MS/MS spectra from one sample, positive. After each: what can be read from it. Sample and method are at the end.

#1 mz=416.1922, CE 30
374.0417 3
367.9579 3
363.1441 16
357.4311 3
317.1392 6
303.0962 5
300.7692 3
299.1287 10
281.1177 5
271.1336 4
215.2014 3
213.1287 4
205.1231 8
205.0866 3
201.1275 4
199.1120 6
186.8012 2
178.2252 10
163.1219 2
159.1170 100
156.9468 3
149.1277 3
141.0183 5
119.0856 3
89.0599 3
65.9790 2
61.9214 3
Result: C19H30NO9+; most likely C19H26O9 as [M+NH4]+. No structure assigned.
Fragment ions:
  363.1441 = C19H23O7+ (loss of 2 H2O + NH3)
  317.1392 = C18H21O5+ (loss of CH9NO4)
  299.1287 = C18H19O4+
  281.1177 = C18H17O3+
  271.1336 = C17H19O3+
  205.1231 = C13H17O2+
  201.1275 = C14H17O+
  199.1120 = C14H15O+
  159.1170 = C12H15+
  141.0183 = C6H5O4+

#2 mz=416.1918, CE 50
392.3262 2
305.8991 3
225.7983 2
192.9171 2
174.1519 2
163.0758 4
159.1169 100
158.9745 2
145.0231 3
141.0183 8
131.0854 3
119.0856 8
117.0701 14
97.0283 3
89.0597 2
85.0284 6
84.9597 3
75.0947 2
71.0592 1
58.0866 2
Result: C19H30NO9+; most likely C19H26O9 as [M+NH4]+. No structure assigned.
Fragment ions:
  163.0758 = C10H11O2+
  159.1169 = C12H15+
  141.0183 = C6H5O4+
  119.0856 = C9H11+
  117.0701 = C9H9+
  85.0284 = C4H5O2+

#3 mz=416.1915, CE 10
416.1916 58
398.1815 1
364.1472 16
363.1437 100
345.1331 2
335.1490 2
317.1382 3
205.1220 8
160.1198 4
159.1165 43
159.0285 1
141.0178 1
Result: C19H30NO9+; most likely C19H26O9 as [M+NH4]+. No structure assigned.
Fragment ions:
  416.1916 = C19H30NO9+ precursor
  363.1437 = C19H23O7+ (loss of 2 H2O + NH3)
  205.1220 = C13H17O2+
  159.1165 = C12H15+

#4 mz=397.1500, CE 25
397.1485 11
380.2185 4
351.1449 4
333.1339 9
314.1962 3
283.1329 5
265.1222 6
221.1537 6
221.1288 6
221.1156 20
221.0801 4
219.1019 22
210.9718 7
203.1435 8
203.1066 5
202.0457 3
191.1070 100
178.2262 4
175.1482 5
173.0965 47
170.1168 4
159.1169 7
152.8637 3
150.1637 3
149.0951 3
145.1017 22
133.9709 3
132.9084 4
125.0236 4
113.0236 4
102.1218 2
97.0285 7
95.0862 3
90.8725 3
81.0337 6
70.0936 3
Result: Ion formula C19H25O9+; adduct and structure open.
Fragment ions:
  397.1485 = C19H25O9+ precursor
  351.1449 = C18H23O7+ (loss of CH2O2)
  333.1339 = C18H21O6+ (loss of CH2O2 + H2O)
  283.1329 = C18H19O3+
  265.1222 = C18H17O2+
  221.1537 = C14H21O2+
  219.1019 = C13H15O3+
  203.1435 = C14H19O+
  203.1066 = C13H15O2+
  191.1070 = C12H15O2+
  175.1482 = C13H19+
  173.0965 = C12H13O+
  159.1169 = C12H15+
  145.1017 = C11H13+
  125.0236 = C6H5O3+
  97.0285 = C5H5O2+
  81.0337 = C5H5O+

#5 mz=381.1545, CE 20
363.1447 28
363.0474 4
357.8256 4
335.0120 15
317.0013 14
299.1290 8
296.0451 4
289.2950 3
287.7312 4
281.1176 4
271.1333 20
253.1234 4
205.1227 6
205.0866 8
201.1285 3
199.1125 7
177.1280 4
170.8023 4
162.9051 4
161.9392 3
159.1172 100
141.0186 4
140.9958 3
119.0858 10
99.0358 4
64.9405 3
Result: Ion formula C19H25O8+; adduct and structure open.
Fragment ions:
  363.1447 = C19H23O7+ (loss of H2O)
  299.1290 = C18H19O4+ (loss of CH6O4)
  271.1333 = C17H19O3+
  205.1227 = C13H17O2+
  205.0866 = C12H13O3+
  199.1125 = C14H15O+
  159.1172 = C12H15+
  119.0858 = C9H11+

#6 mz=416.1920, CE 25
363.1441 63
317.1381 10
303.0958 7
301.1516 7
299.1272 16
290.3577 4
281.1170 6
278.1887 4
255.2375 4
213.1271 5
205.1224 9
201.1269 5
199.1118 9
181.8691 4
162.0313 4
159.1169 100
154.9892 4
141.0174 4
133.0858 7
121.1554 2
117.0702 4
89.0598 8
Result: C19H30NO9+; most likely C19H26O9 as [M+NH4]+. No structure assigned.
Fragment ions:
  363.1441 = C19H23O7+ (loss of 2 H2O + NH3)
  317.1381 = C18H21O5+ (loss of CH9NO4)
  281.1170 = C18H17O3+
  213.1271 = C15H17O+
  205.1224 = C13H17O2+
  201.1269 = C14H17O+
  199.1118 = C14H15O+
  159.1169 = C12H15+
  133.0858 = C6H13O3+
  117.0702 = C9H9+
  89.0598 = C4H9O2+

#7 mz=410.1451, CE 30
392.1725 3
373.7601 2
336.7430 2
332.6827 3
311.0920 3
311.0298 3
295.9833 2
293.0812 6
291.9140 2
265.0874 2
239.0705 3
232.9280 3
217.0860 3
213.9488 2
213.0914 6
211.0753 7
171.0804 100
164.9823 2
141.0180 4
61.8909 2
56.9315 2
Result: C19H24NO9+; most likely C19H20O9 as [M+NH4]+. No structure assigned.
Fragment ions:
  293.0812 = C18H13O4+
  213.0914 = C14H13O2+
  211.0753 = C14H11O2+
  171.0804 = C12H11O+
  141.0180 = C6H5O4+

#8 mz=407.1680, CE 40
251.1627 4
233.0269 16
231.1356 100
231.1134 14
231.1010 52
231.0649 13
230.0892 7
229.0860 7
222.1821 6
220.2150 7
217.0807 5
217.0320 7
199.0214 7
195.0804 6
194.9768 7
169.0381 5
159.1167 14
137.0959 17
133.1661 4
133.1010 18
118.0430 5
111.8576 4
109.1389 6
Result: C19H28NaO8+; most likely C19H28O8 as [M+Na]+. No structure assigned.
Fragment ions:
  233.0269 = C6H10NaO8+
  231.1356 = C13H20NaO2+
  231.1010 = C14H15O3+
  217.0320 = C6H10NaO7+
  199.0214 = C6H8NaO6+
  195.0804 = C14H11O+
  159.1167 = C12H15+
  137.0959 = C9H13O+
  133.1010 = C10H13+
Structure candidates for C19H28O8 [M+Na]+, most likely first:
  CC1=CC(=O)CC(C)(C)C1C=CC(C)OC1OC(C(=O)O)C(O)C(O)C1O (in silico) (0.11)
  something else (0.89)

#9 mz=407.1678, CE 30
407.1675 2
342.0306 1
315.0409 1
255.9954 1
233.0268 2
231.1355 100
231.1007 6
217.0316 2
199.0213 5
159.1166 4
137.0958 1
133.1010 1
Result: C19H28NaO8+; most likely C19H28O8 as [M+Na]+. No structure assigned.
Fragment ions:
  407.1675 = C19H28NaO8+ precursor
  231.1355 = C13H20NaO2+
  199.0213 = C6H8NaO6+

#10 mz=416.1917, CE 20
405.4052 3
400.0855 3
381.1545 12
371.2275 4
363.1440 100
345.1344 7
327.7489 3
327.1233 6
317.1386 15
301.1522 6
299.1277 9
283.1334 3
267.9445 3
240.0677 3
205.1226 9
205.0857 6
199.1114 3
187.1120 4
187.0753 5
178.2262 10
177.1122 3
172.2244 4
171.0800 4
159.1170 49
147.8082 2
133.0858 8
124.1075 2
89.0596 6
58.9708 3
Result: C19H30NO9+; most likely C19H26O9 as [M+NH4]+. No structure assigned.
Fragment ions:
  381.1545 = C19H25O8+ (loss of H2O + NH3)
  363.1440 = C19H23O7+ (loss of 2 H2O + NH3)
  345.1344 = C19H21O6+ (loss of H9NO3)
  327.1233 = C19H19O5+ (loss of H11NO4)
  317.1386 = C18H21O5+ (loss of CH9NO4)
  299.1277 = C18H19O4+
  205.1226 = C13H17O2+
  205.0857 = C12H13O3+
  187.0753 = C12H11O2+
  159.1170 = C12H15+
  133.0858 = C6H13O3+
  89.0596 = C4H9O2+

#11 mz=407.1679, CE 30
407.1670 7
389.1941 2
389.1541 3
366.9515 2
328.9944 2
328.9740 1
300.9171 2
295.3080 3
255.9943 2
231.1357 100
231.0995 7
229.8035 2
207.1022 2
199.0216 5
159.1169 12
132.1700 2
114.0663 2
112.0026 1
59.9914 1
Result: C19H28NaO8+; most likely C19H28O8 as [M+Na]+. No structure assigned.
Fragment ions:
  407.1670 = C19H28NaO8+ precursor
  231.1357 = C13H20NaO2+
  231.0995 = C12H16NaO3+
  199.0216 = C6H8NaO6+
  159.1169 = C12H15+

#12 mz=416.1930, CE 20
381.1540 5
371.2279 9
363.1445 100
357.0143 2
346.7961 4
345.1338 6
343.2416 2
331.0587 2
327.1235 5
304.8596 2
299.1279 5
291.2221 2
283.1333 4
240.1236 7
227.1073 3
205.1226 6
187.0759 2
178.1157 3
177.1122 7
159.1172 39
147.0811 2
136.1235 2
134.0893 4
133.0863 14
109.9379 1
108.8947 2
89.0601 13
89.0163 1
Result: C19H30NO9+; most likely C19H26O9 as [M+NH4]+. No structure assigned.
Fragment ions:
  381.1540 = C19H25O8+ (loss of H2O + NH3)
  363.1445 = C19H23O7+ (loss of 2 H2O + NH3)
  345.1338 = C19H21O6+ (loss of H9NO3)
  327.1235 = C19H19O5+ (loss of H11NO4)
  299.1279 = C18H19O4+
  283.1333 = C18H19O3+
  240.1236 = C12H18NO4+
  205.1226 = C13H17O2+
  177.1122 = C8H17O4+
  159.1172 = C12H15+
  133.0863 = C6H13O3+
  89.0601 = C4H9O2+

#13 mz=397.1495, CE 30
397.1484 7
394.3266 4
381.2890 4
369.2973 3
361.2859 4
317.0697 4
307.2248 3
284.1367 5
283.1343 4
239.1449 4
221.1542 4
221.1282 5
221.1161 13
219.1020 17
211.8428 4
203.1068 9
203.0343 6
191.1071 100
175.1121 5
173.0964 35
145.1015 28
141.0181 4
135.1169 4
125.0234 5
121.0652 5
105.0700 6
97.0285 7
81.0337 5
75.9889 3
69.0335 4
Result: Ion formula C19H25O9+; adduct and structure open.
Fragment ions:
  397.1484 = C19H25O9+ precursor
  221.1542 = C14H21O2+
  219.1020 = C13H15O3+
  203.1068 = C13H15O2+
  203.0343 = C11H7O4+
  191.1071 = C12H15O2+
  175.1121 = C12H15O+
  173.0964 = C12H13O+
  145.1015 = C11H13+
  141.0181 = C6H5O4+
  125.0234 = C6H5O3+
  121.0652 = C8H9O+
  105.0700 = C8H9+
  97.0285 = C5H5O2+
  81.0337 = C5H5O+

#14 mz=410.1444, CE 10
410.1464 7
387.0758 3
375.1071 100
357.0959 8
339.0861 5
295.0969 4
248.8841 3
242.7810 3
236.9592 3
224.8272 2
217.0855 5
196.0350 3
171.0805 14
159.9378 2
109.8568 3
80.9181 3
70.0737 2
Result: C19H24NO9+; most likely C19H20O9 as [M+NH4]+. No structure assigned.
Fragment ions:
  410.1464 = C19H24NO9+ precursor
  375.1071 = C19H19O8+ (loss of H2O + NH3)
  339.0861 = C19H15O6+ (loss of H9NO3)
  217.0855 = C13H13O3+
  171.0805 = C12H11O+

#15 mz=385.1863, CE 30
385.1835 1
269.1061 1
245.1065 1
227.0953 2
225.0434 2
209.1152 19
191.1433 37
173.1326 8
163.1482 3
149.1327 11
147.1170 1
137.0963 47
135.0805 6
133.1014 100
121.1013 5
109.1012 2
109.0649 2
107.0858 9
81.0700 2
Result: C19H29O8+; most likely C19H28O8 as [M+H]+. No structure assigned. Likely class: Fatty Acyls.
Fragment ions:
  385.1835 = C19H29O8+ precursor
  191.1433 = C13H19O+
  173.1326 = C13H17+
  149.1327 = C11H17+
  137.0963 = C9H13O+
  135.0805 = C9H11O+
  133.1014 = C10H13+
  121.1013 = C9H13+
  107.0858 = C8H11+
Structure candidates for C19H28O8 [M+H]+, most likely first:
  CC1=CC(=O)CC(C)(C)C1C=CC(C)OC1OC(C(=O)O)C(O)C(O)C1O (in silico) (0.13)
  something else (0.87)

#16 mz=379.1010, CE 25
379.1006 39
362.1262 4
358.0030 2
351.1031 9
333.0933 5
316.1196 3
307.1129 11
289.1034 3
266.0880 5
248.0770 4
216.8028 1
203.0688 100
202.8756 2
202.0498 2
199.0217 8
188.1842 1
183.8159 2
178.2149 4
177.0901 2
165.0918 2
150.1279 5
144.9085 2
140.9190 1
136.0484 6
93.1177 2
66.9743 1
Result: C16H20NaO9+; most likely C16H20O9 as [M+Na]+. No structure assigned.
Fragment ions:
  379.1006 = C16H20NaO9+ precursor
  203.0688 = C10H12NaO3+
  199.0217 = C6H8NaO6+

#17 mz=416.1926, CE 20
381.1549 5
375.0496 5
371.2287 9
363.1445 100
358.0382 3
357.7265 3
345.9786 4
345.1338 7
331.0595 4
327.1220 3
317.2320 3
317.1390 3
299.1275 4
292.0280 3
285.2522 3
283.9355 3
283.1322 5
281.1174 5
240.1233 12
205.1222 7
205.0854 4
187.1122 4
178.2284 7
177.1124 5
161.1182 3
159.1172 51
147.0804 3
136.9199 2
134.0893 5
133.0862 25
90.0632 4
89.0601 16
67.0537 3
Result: C19H30NO9+; most likely C19H26O9 as [M+NH4]+. No structure assigned.
Fragment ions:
  381.1549 = C19H25O8+ (loss of H2O + NH3)
  363.1445 = C19H23O7+ (loss of 2 H2O + NH3)
  345.1338 = C19H21O6+ (loss of H9NO3)
  299.1275 = C18H19O4+
  281.1174 = C18H17O3+
  240.1233 = C12H18NO4+
  205.1222 = C13H17O2+
  177.1124 = C8H17O4+
  159.1172 = C12H15+
  133.0862 = C6H13O3+
  89.0601 = C4H9O2+

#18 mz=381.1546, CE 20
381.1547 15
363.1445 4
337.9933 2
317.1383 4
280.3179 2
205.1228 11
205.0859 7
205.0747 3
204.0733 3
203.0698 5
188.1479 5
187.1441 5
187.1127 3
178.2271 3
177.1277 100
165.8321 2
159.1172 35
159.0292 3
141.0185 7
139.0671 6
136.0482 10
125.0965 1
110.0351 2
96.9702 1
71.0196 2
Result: Ion formula C19H25O8+; adduct and structure open.
Fragment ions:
  381.1547 = C19H25O8+ precursor
  205.1228 = C13H17O2+
  205.0859 = C12H13O3+
  203.0698 = C12H11O3+
  177.1277 = C12H17O+
  159.1172 = C12H15+
  141.0185 = C6H5O4+

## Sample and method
Study organism: Homo sapiens
Title: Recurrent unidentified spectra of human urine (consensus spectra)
